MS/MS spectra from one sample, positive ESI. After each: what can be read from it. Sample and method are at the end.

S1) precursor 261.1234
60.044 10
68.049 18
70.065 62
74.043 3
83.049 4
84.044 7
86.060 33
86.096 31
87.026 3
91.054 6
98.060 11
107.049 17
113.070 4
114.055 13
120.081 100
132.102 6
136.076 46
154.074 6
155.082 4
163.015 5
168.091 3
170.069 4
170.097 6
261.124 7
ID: Ion C14H17N2O3+, likely [M+H]+ of C14H16N2O3; structure open. Confidence 0.92. RT 197 s.
Peaks: 261.124 = C14H17N2O3+ precursor; 170.097 = C12H12N+ loss of C2H5NO3; 136.076 = C8H10NO+; 120.081 = C8H10N+; 114.055 = C5H8NO2+; 107.049 = C7H7O+; 98.060 = C5H8NO+; 91.054 = C7H7+; 86.096 = C5H12N+; 86.060 = C4H8NO+; 84.044 = C4H6NO+; 83.049 = C5H7O+; 70.065 = C4H8N+; 68.049 = C4H6N+; 60.044 = C2H6NO+
Structure candidates for C14H16N2O3 [M+H]+, most likely first: cyclo(Phe-4-Hyp), O=C1C(Cc2ccccc2)N=C(O)C2CC(O)CN12 (0.30); cyclo(tyrosyl-prolyl), O=C1NC(Cc2ccc(O)cc2)C(=O)N2CCCC12 (0.27); cyclo(-L-Phe-D-6-Hyp), O=C1C(Cc2ccccc2)N=C(O)C2(O)CCCN12 (0.09); O=C1NC(Cc2ccccc2)C(=O)N2CCC(O)C12 (0.03); none of these (0.31)

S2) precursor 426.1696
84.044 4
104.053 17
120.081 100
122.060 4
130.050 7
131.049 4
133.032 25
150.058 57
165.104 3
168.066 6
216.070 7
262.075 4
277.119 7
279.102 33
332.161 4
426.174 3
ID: Ion C19H28N3O6S+, likely [M+H]+ of C19H27N3O6S; structure open. Likely class: Carboxylic acids and derivatives. Confidence 1.00. RT 199 s.
Peaks: 426.174 = C19H28N3O6S+ precursor; 279.102 = C18H15O3+; 216.070 = C9H14NO3S+; 168.066 = C8H10NO3+; 150.058 = C5H12NO2S+; 133.032 = C5H9O2S+; 131.049 = C9H7O+; 130.050 = C5H8NO3+; 122.060 = C7H8NO+; 120.081 = C8H10N+; 104.053 = C4H10NS+
Structure candidates for C19H27N3O6S [M+H]+, most likely first: CSCCC(NC(=O)CCC(NC(=O)C(N)Cc1ccccc1)C(=O)O)C(=O)O (in silico) (0.22); Phe-Glu-Met, CSCCC(NC(=O)C(CCC(=O)O)NC(=O)C(N)Cc1ccccc1)C(=O)O (0.04); none of these (0.74)

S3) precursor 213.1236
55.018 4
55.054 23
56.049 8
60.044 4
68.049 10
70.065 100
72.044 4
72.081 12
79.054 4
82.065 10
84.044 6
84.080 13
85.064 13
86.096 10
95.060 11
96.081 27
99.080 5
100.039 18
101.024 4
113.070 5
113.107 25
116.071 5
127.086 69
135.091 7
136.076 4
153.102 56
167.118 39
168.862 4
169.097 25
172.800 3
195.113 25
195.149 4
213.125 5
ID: The ion is C10H17N2O3+. Confidence 0.98. RT 202 s.
Peaks: 213.125 = C10H17N2O3+ precursor; 195.113 = C10H15N2O2+ loss of H2O; 169.097 = C8H13N2O2+ loss of C2H4O; 167.118 = C9H15N2O+ loss of CH2O2; 153.102 = C8H13N2O+ loss of C2H4O2; 135.091 = C8H11N2+ loss of C2H6O3; 127.086 = C6H11N2O+ loss of C4H6O2; 116.071 = C5H10NO2+ loss of C5H7NO; 113.107 = C6H13N2+; 113.070 = C5H9N2O+; 100.039 = C4H6NO2+; 99.080 = C6H11O+; 96.081 = C6H10N+; 95.060 = C5H7N2+; 86.096 = C5H12N+; 85.064 = C5H9O+; 84.080 = C5H10N+; 84.044 = C4H6NO+; 82.065 = C5H8N+; 79.054 = C6H7+; 72.081 = C4H10N+; 72.044 = C3H6NO+; 70.065 = C4H8N+; 68.049 = C4H6N+; 60.044 = C2H6NO+; 56.049 = C3H6N+; 55.054 = C4H7+

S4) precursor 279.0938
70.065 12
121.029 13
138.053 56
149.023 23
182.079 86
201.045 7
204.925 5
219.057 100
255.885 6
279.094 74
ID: No confident match or formula. RT 204 s.

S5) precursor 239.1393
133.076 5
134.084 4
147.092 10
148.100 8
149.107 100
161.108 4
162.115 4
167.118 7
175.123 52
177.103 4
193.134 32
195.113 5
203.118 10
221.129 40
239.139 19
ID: Ion C12H19N2O3+, likely [M+H]+ of C12H18N2O3; structure open. Confidence 0.93. RT 205 s.
Peaks: 239.139 = C12H19N2O3+ precursor; 221.129 = C12H17N2O2+ loss of H2O; 203.118 = C12H15N2O+ loss of 2 H2O; 195.113 = C10H15N2O2+ loss of C2H4O; 193.134 = C11H17N2O+ loss of CH2O2; 175.123 = C11H15N2+ loss of CH2O2 + H2O; 167.118 = C9H15N2O+ loss of C3H4O2; 149.107 = C9H13N2+ loss of C3H6O3; 147.092 = C9H11N2+ loss of C3H8O3; 133.076 = C8H9N2+

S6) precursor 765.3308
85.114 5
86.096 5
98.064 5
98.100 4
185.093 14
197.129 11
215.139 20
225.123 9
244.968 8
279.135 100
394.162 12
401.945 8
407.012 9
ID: Unassigned. RT 205 s.

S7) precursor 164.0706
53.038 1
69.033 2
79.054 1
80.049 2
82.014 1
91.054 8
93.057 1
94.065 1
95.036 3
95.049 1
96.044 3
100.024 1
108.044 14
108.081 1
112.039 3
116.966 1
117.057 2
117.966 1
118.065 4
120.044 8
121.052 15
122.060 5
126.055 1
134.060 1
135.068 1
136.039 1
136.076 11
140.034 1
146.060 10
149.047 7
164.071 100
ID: The ion is C9H10NO2+. Confidence 1.00. RT 206 s.
Peaks: 164.071 = C9H10NO2+ precursor; 149.047 = C8H7NO2+•; 146.060 = C9H8NO+ loss of H2O; 136.076 = C8H10NO+ loss of CO; 136.039 = C7H6NO2+ loss of C2H4; 134.060 = C8H8NO+ loss of CH2O; 126.055 = C6H8NO2+ loss of C3H2; 122.060 = C7H8NO+ loss of C2H2O; 121.052 = C7H7NO+•; 120.044 = C7H6NO+ loss of C2H4O; 118.065 = C8H8N+ loss of CH2O2; 117.057 = C8H7N+•; 112.039 = C5H6NO2+ loss of C4H4; 108.081 = C7H10N+ loss of C2O2; 108.044 = C6H6NO+ loss of C3H4O; 96.044 = C5H6NO+ loss of C4H4O; 95.036 = C5H5NO+•; 94.065 = C6H8N+ loss of C3H2O2; 91.054 = C7H7+ loss of C2H3NO2; 80.049 = C5H6N+ loss of C4H4O2; 69.033 = C4H5O+ loss of C5H5NO

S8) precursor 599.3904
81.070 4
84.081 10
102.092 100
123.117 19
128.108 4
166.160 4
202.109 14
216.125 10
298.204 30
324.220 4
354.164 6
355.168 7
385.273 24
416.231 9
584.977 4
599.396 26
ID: Unassigned. RT 208 s.

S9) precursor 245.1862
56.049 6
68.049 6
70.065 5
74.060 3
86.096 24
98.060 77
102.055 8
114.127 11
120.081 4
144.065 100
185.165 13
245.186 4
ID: Ion C12H25N2O3+, likely [M+H]+ of C12H24N2O3; structure open. Confidence 0.97. RT 208 s.
Peaks: 245.186 = C12H25N2O3+ precursor; 185.165 = C10H21N2O+ loss of C2H4O2; 144.065 = C6H10NO3+; 114.127 = C7H16N+; 102.055 = C4H8NO2+; 98.060 = C5H8NO+; 86.096 = C5H12N+; 70.065 = C4H8N+; 68.049 = C4H6N+; 56.049 = C3H6N+
Structure candidates for C12H24N2O3 [M+H]+, most likely first: CCCN(CCC)CCC(NC(C)=O)C(=O)O (in silico) (0.11); none of these (0.89)

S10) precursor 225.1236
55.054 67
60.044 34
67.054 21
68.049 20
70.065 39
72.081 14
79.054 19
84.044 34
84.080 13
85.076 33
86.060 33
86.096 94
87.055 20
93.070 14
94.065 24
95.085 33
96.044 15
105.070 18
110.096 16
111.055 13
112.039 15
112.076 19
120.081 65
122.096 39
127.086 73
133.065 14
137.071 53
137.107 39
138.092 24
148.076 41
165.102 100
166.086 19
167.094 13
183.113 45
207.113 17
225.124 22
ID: Best ion formula, uncertain: C11H17N2O3+. Confidence 0.85. RT 209 s.
Peaks: 225.124 = C11H17N2O3+ precursor; 207.113 = C11H15N2O2+ loss of H2O; 183.113 = C9H15N2O2+ loss of C2H2O; 167.094 = C9H13NO2+•; 166.086 = C9H12NO2+ loss of C2H5NO; 165.102 = C9H13N2O+ loss of C2H4O2; 148.076 = C9H10NO+ loss of C2H7NO2; 138.092 = C8H12NO+ loss of C3H5NO2; 137.107 = C8H13N2+ loss of C3H4O3; 137.071 = C7H9N2O+ loss of C4H8O2; 133.065 = C9H9O+ loss of C2H8N2O2; 127.086 = C6H11N2O+ loss of C5H6O2; 122.096 = C8H12N+; 120.081 = C8H10N+; 112.076 = C6H10NO+; 112.039 = C5H6NO2+; 111.055 = C5H7N2O+; 110.096 = C7H12N+; 105.070 = C8H9+; 96.044 = C5H6NO+; 95.085 = C7H11+; 94.065 = C6H8N+; 93.070 = C7H9+; 87.055 = C3H7N2O+; 86.096 = C5H12N+; 86.060 = C4H8NO+; 85.076 = C4H9N2+; 84.080 = C5H10N+; 84.044 = C4H6NO+; 79.054 = C6H7+; 72.081 = C4H10N+; 70.065 = C4H8N+; 68.049 = C4H6N+; 67.054 = C5H7+; 60.044 = C2H6NO+; 55.054 = C4H7+

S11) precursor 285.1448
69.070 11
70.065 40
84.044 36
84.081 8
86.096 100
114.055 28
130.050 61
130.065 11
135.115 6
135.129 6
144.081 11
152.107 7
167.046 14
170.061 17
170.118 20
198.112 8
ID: The ion is C13H21N2O5+. Confidence 0.93. RT 211 s.
Peaks: 198.112 = C10H16NO3+ loss of C3H5NO2; 170.118 = C9H16NO2+; 170.061 = C11H8NO+; 167.046 = C7H7N2O3+; 152.107 = C9H14NO+; 144.081 = C10H10N+; 130.065 = C9H8N+; 130.050 = C5H8NO3+; 114.055 = C5H8NO2+; 86.096 = C5H12N+; 84.081 = C5H10N+; 84.044 = C4H6NO+; 70.065 = C4H8N+; 69.070 = C5H9+
Structure candidates for C13H22N2O6 [M+H-H2O]+, most likely first: CC(=O)NC(CCC(=O)NC(CC(C)C)C(=O)O)C(=O)O (in silico) (0.16); none of these (0.84)

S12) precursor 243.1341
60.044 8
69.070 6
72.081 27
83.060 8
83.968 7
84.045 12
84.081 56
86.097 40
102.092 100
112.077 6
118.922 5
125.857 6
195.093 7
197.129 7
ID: The ion is C11H19N2O4+. Confidence 1.00. RT 211 s.
Peaks: 102.092 = C5H12NO+; 86.097 = C5H12N+; 84.081 = C5H10N+; 84.045 = C4H6NO+; 83.060 = C4H7N2+; 72.081 = C4H10N+; 69.070 = C5H9+; 60.044 = C2H6NO+

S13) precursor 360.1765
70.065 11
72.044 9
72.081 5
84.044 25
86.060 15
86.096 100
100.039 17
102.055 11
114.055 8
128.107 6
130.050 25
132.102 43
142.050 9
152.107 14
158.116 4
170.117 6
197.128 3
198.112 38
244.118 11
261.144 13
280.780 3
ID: Ion C15H26N3O7+, likely [M+H]+ of C15H25N3O7; structure open. Likely class: Carboxylic acids and derivatives. Confidence 0.97. RT 212 s.
Peaks: 261.144 = C11H21N2O5+ loss of C4H5NO2; 244.118 = C11H18NO5+; 198.112 = C10H16NO3+; 170.117 = C9H16NO2+; 152.107 = C9H14NO+; 142.050 = C6H8NO3+; 132.102 = C6H14NO2+; 130.050 = C5H8NO3+; 128.107 = C7H14NO+; 114.055 = C5H8NO2+; 102.055 = C4H8NO2+; 100.039 = C4H6NO2+; 86.096 = C5H12N+; 86.060 = C4H8NO+; 84.044 = C4H6NO+; 72.081 = C4H10N+; 72.044 = C3H6NO+; 70.065 = C4H8N+
Structure candidates for C15H25N3O7 [M+H]+, most likely first: CC(=O)NCC(=O)NC(CCC(=O)NC(CC(C)C)C(=O)O)C(=O)O (in silico) (0.12); none of these (0.88)

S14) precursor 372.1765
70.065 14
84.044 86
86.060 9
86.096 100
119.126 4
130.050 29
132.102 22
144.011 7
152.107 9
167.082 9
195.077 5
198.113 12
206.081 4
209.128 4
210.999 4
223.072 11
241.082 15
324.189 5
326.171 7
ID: The ion is C16H26N3O7+. Confidence 0.97. RT 214 s.
Peaks: 326.171 = C15H24N3O5+ loss of CH2O2; 241.082 = C10H13N2O5+; 223.072 = C10H11N2O4+; 206.081 = C11H12NO3+; 198.113 = C10H16NO3+; 195.077 = C9H11N2O3+; 167.082 = C8H11N2O2+; 152.107 = C9H14NO+; 132.102 = C6H14NO2+; 130.050 = C5H8NO3+; 86.096 = C5H12N+; 86.060 = C4H8NO+; 84.044 = C4H6NO+; 70.065 = C4H8N+

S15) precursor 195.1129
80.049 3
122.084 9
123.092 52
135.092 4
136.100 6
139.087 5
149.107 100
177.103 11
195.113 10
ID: Ion C10H15N2O2+, likely [M+H]+ of C10H14N2O2; structure open. Likely class: Diazines. Confidence 0.95. RT 219 s.
Peaks: 195.113 = C10H15N2O2+ precursor; 177.103 = C10H13N2O+ loss of H2O; 149.107 = C9H13N2+ loss of CH2O2; 139.087 = C7H11N2O+ loss of C3H4O; 135.092 = C8H11N2+ loss of C2H4O2; 123.092 = C7H11N2+ loss of C3H4O2
Structure candidates for C10H14N2O2 [M+H]+, most likely first: 4-(5,6-dimethylpyrazin-2-yl)butanoic acid, Cc1ncc(CCCC(=O)O)nc1C (0.10); Cc1cnc(C)c(CCCC(=O)O)n1 (in silico) (0.07); Cc1cnc(CCCC(=O)O)c(C)n1 (in silico) (0.04); none of these (0.79)

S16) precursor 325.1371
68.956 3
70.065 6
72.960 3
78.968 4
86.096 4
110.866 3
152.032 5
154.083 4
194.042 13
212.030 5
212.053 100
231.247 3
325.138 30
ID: Ion C13H22N2NaO6+, likely [M+Na]+ of C13H22N2O6; structure open. Confidence 0.98. RT 219 s.
Peaks: 325.138 = C13H22N2NaO6+ precursor; 212.053 = C7H11NNaO5+; 194.042 = C7H9NNaO4+; 154.083 = C6H13NNaO2+; 152.032 = C5H7NNaO3+; 70.065 = C4H8N+

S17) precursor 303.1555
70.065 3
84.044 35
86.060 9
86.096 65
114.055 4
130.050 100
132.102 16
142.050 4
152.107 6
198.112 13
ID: Ion C13H23N2O6+, likely [M+H]+ of C13H22N2O6; structure open. Confidence 1.00. RT 219 s.
Peaks: 198.112 = C10H16NO3+; 152.107 = C9H14NO+; 142.050 = C6H8NO3+; 132.102 = C6H14NO2+; 130.050 = C5H8NO3+; 114.055 = C5H8NO2+; 86.096 = C5H12N+; 86.060 = C4H8NO+; 84.044 = C4H6NO+
Structure candidates for C13H22N2O6 [M+H]+, most likely first: CC(=O)NC(CCC(=O)NC(CC(C)C)C(=O)O)C(=O)O (in silico) (0.19); none of these (0.81)

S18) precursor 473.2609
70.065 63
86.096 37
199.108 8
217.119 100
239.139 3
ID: The ion is C21H37N4O8+. Confidence 0.99. RT 219 s.
Peaks: 217.119 = C9H17N2O4+; 199.108 = C9H15N2O3+; 86.096 = C5H12N+; 70.065 = C4H8N+

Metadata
Species: Amycolatopsis japonicum
Acquired on: Orbitrap ID-X
Preparation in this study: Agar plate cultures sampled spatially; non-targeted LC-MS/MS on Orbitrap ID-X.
Sample: setting: agar plate
Dataset: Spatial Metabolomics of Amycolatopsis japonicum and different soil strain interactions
